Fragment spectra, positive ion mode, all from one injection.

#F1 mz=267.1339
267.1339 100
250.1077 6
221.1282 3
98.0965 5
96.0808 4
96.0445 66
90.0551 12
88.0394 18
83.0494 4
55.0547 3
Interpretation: Likely formula C13H18N2O4 ([M+H]+, ion C13H19N2O4+). tR 45 s.
Fragment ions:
55.0547: C4H7+
83.0494: C5H7O+
88.0394: C3H6NO2+
90.0551: C3H8NO2+
96.0445: C5H6NO+
96.0808: C6H10N+
98.0965: C6H12N+
221.1282: C12H17N2O2+ (CH2O2 lost)
250.1077: C13H16NO4+ (NH3 lost)
267.1339: C13H19N2O4+ (precursor)

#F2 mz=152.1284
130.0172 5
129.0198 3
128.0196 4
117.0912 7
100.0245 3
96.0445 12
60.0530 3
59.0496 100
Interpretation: Likely formula C6H14O3 ([M+NH4]+, ion C6H18NO3+). Likely class: Organooxygen compounds. tR 42 s.
Fragment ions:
59.0496: C3H7O+ (C3H11NO2 lost)
117.0912: C6H13O2+ (H2O + NH3 lost)
Structure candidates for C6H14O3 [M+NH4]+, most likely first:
poly(propylene glycol) macromolecule, CC(O)COC(C)CO: 0.12
1,1'-oxydi-2-propanol, CC(O)COCC(C)O: 0.07
not listed: 0.81

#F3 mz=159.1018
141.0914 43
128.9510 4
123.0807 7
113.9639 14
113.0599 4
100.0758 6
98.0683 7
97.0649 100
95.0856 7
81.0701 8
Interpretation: Likely formula C8H14O3 ([M+H]+, ion C8H15O3+). tR 44 s.
Fragment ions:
81.0701: C6H9+ (C2H6O3 lost)
95.0856: C7H11+ (CH2O2 + H2O lost)
97.0649: C6H9O+ (C2H6O2 lost)
113.0599: C6H9O2+ (C2H6O lost)
123.0807: C8H11O+ (2 H2O lost)
141.0914: C8H13O2+ (H2O lost)

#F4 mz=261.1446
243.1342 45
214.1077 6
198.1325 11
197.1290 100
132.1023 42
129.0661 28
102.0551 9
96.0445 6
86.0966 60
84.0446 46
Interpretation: Likely formula C11H20N2O5 ([M+H]+, ion C11H21N2O5+). Likely class: Carboxylic acids and derivatives. tR 36 s.
Fragment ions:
84.0446: C4H6NO+
86.0966: C5H12N+
96.0445: C5H6NO+
102.0551: C4H8NO2+
129.0661: C5H9N2O2+
132.1023: C6H14NO2+
197.1290: C10H17N2O2+ (CH2O2 + H2O lost)
214.1077: C10H16NO4+ (CH5NO lost)
243.1342: C11H19N2O4+ (H2O lost)
Structure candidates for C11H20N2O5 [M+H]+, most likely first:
glutamylisoleucine, CCC(C)C(NC(=O)C(N)CCC(=O)O)C(=O)O: 0.43
Glu-Leu, CC(C)CC(NC(=O)C(N)CCC(=O)O)C(=O)O: 0.03
gamma-Glu-Ile, CCC(C)C(NC(=O)CCC(N)C(=O)O)C(=O)O: 0.03
not listed: 0.51

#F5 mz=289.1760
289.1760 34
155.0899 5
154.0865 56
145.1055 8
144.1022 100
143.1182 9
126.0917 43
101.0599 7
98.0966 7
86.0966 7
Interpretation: Likely formula C13H24N2O5 ([M+H]+, ion C13H25N2O5+). Likely class: Carboxylic acids and derivatives. tR 37 s.
Fragment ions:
86.0966: C5H12N+
98.0966: C6H12N+
101.0599: C5H9O2+
126.0917: C7H12NO+
143.1182: C7H15N2O+
144.1022: C7H14NO2+
154.0865: C8H12NO2+
289.1760: C13H25N2O5+ (precursor)

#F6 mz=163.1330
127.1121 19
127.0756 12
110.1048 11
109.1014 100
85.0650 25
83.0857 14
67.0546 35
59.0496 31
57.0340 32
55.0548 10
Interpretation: Likely formula C8H18O3 ([M+H]+, ion C8H19O3+). tR 46 s.
Fragment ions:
55.0548: C4H7+
57.0340: C3H5O+
59.0496: C3H7O+
67.0546: C5H7+ (C3H12O3 lost)
83.0857: C6H11+ (C2H8O3 lost)
85.0650: C5H9O+ (C3H10O2 lost)
109.1014: C8H13+ (3 H2O lost)
127.1121: C8H15O+ (2 H2O lost)

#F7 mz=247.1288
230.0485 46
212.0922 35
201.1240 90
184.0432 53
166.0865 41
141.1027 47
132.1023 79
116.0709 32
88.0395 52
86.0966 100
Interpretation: Likely formula C10H18N2O5 ([M+H]+, ion C10H19N2O5+). Likely class: Carboxylic acids and derivatives. tR 37 s.
Fragment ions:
86.0966: C5H12N+
88.0395: C3H6NO2+
116.0709: C5H10NO2+
132.1023: C6H14NO2+
141.1027: C7H13N2O+
166.0865: C9H12NO2+ (CH7NO3 lost)
201.1240: C9H17N2O3+ (CH2O2 lost)
212.0922: C10H14NO4+ (H2O + NH3 lost)
Structure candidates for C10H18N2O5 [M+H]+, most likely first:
Asp-Ile, CCC(C)C(NC(=O)C(N)CC(=O)O)C(=O)O: 0.17
aspartylleucine, CC(C)CC(NC(=O)C(N)CC(=O)O)C(=O)O: 0.07
not listed: 0.76

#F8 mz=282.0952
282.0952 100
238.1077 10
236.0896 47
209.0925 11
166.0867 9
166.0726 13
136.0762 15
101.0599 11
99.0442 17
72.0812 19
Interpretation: Composition C11H17NNaO6+; not identified further. This ion alone may not settle the call. tR 39 s.
Fragment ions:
72.0812: C4H10N+
99.0442: C5H7O2+
101.0599: C5H9O2+
136.0762: C8H10NO+
166.0867: C9H12NO2+
236.0896: C10H15NNaO4+ (CH2O2 lost)
282.0952: C11H17NNaO6+ (precursor)

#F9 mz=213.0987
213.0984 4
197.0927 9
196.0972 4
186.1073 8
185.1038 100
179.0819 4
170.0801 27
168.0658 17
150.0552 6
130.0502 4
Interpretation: Likely formula C8H12N4O3 ([M+H]+, ion C8H13N4O3+). tR 43 s.
Fragment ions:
130.0502: C5H8NO3+ (C3H5N3 lost)
170.0801: C6H10N4O2+•
185.1038: C7H13N4O2+ (CO lost)
213.0984: C8H13N4O3+ (precursor)
Structure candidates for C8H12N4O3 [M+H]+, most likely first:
CN(C=O)c1c(N)n(C)c(=O)n(C)c1=O: 0.48
not listed: 0.52

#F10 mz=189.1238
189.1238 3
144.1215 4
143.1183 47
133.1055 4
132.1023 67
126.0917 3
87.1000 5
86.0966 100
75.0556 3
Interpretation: Likely formula C8H16N2O3 ([M+H]+, ion C8H17N2O3+). Likely class: Carboxylic acids and derivatives. tR 40 s.
Fragment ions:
86.0966: C5H12N+
132.1023: C6H14NO2+ (C2H3NO lost)
143.1183: C7H15N2O+ (CH2O2 lost)
189.1238: C8H17N2O3+ (precursor)
Structure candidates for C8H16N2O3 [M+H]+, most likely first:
Gly-Ile, CCC(C)C(NC(=O)CN)C(=O)O: 0.15
Gly-Leu, CC(C)CC(NC(=O)CN)C(=O)O: 0.12
not listed: 0.73

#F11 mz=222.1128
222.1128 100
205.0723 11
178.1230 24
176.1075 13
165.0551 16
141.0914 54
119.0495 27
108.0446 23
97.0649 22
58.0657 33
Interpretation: Composition C12H16NO3+; not identified further. tR 43 s.
Fragment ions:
58.0657: C3H8N+
97.0649: C6H9O+
108.0446: C6H6NO+
119.0495: C8H7O+
141.0914: C8H13O2+ (C4H3NO lost)
165.0551: C9H9O3+ (C3H7N lost)
176.1075: C11H14NO+ (CH2O2 lost)
178.1230: C11H16NO+ (CO2 lost)
222.1128: C12H16NO3+ (precursor)

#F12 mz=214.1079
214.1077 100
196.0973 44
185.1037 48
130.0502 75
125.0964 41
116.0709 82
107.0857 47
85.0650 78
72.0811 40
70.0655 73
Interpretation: Composition C10H16NO4+; not identified further. tR 40 s.
Fragment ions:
70.0655: C4H8N+
72.0811: C4H10N+
85.0650: C5H9O+
107.0857: C8H11+
116.0709: C5H10NO2+ (C5H6O2 lost)
125.0964: C8H13O+ (C2H3NO3 lost)
130.0502: C5H8NO3+ (C5H8O lost)
196.0973: C10H14NO3+ (H2O lost)
214.1077: C10H16NO4+ (precursor)

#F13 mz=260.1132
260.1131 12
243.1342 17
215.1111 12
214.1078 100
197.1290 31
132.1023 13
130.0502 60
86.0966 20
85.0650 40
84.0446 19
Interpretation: Composition C11H18NO6+; not identified further. Likely class: Carboxylic acids and derivatives. tR 38 s.
Fragment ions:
84.0446: C4H6NO+
85.0650: C5H9O+
86.0966: C5H12N+
130.0502: C5H8NO3+
132.1023: C6H14NO2+
214.1078: C10H16NO4+ (CH2O2 lost)
260.1131: C11H18NO6+ (precursor)

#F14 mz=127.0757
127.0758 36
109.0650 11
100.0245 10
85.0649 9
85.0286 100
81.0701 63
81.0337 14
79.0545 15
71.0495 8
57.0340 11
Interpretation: Composition C7H11O2+; not identified further. tR 41 s.
Fragment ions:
57.0340: C3H5O+ (C4H6O lost)
71.0495: C4H7O+ (C3H4O lost)
79.0545: C6H7+ (CH4O2 lost)
81.0337: C5H5O+ (C2H6O lost)
81.0701: C6H9+ (CH2O2 lost)
85.0286: C4H5O2+ (C3H6 lost)
85.0649: C5H9O+ (C2H2O lost)
109.0650: C7H9O+ (H2O lost)
127.0758: C7H11O2+ (precursor)

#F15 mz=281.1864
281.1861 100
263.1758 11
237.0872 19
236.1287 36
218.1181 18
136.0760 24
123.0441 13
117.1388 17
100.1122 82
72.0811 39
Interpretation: Likely formula C15H24N2O3 ([M+H]+, ion C15H25N2O3+). tR 44 s.
Fragment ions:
72.0811: C4H10N+
100.1122: C6H14N+
117.1388: C6H17N2+
123.0441: C7H7O2+
136.0760: C8H10NO+
218.1181: C13H16NO2+ (C2H9NO lost)
236.1287: C13H18NO3+ (C2H7N lost)
263.1758: C15H23N2O2+ (H2O lost)
281.1861: C15H25N2O3+ (precursor)

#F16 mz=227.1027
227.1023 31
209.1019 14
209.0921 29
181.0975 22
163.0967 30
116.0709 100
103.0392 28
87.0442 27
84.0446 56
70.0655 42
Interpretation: Likely formula C10H14N2O4 ([M+H]+, ion C10H15N2O4+). Likely class: Carboxylic acids and derivatives. tR 36 s.
Fragment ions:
70.0655: C4H8N+
84.0446: C4H6NO+
87.0442: C4H7O2+
103.0392: C4H7O3+
116.0709: C5H10NO2+
181.0975: C9H13N2O2+ (CH2O2 lost)
209.0921: C10H13N2O3+ (H2O lost)
227.1023: C10H15N2O4+ (precursor)

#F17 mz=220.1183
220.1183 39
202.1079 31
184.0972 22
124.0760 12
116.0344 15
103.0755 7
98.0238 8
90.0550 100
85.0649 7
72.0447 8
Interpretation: Putatively pantothenic acid (C9H17NO5, [M+H]+): CC(C)(CO)C(O)C(=O)NCCC(=O)O. tR 36 s.
Fragment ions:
72.0447: C3H6NO+
85.0649: C5H9O+
90.0550: C3H8NO2+
98.0238: C4H4NO2+
103.0755: C5H11O2+ from *C(O)C(C)(C)CO
116.0344: C4H6NO3+ from *C(=O)NCCC(=O)O
124.0760: C7H10NO+ (C2H8O4 lost)
184.0972: C9H14NO3+ (2 H2O lost)
202.1079: C9H16NO4+ (H2O lost)
220.1183: C9H18NO5+ (precursor)

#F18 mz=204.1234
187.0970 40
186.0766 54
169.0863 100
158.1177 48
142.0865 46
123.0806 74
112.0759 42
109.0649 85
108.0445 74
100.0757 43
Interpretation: Composition C9H18NO4+; not identified further. tR 44 s.
Fragment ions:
100.0757: C5H10NO+
108.0445: C6H6NO+ (C3H12O3 lost)
109.0649: C7H9O+ (C2H9NO3 lost)
112.0759: C6H10NO+ (C3H8O3 lost)
123.0806: C8H11O+ (CH7NO3 lost)
142.0865: C7H12NO2+ (C2H6O2 lost)
158.1177: C8H16NO2+ (CH2O2 lost)
169.0863: C9H13O3+ (H2O + NH3 lost)
187.0970: C9H15O4+ (NH3 lost)

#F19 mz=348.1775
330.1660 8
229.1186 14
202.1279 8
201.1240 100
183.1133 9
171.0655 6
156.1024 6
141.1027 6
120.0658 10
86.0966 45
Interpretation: Likely formula C14H25N3O7 ([M+H]+, ion C14H26N3O7+). Likely class: Polypeptides. tR 39 s.
Fragment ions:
86.0966: C5H12N+
120.0658: C4H10NO3+
141.1027: C7H13N2O+
156.1024: C8H14NO2+
171.0655: C8H11O4+
183.1133: C9H15N2O2+
201.1240: C9H17N2O3+
229.1186: C10H17N2O4+
330.1660: C14H24N3O6+ (H2O lost)

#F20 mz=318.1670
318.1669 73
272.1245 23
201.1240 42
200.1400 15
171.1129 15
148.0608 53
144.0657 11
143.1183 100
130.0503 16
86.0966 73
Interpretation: Likely formula C13H23N3O6 ([M+H]+, ion C13H24N3O6+). tR 36 s.
Fragment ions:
86.0966: C5H12N+
130.0503: C5H8NO3+
143.1183: C7H15N2O+
144.0657: C6H10NO3+
148.0608: C5H10NO4+
171.1129: C8H15N2O2+
200.1400: C9H18N3O2+
201.1240: C9H17N2O3+
272.1245: C11H18N3O5+ (C2H6O lost)
318.1669: C13H24N3O6+ (precursor)

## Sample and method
Organism or sample type: Homo sapiens
Instrument: Q Exactive
Study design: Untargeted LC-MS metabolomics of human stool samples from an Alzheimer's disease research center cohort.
Run details: material: stool
Data set: U19 Stanford ADRC Samples
Tags: metabolomics, stool samples
Accession: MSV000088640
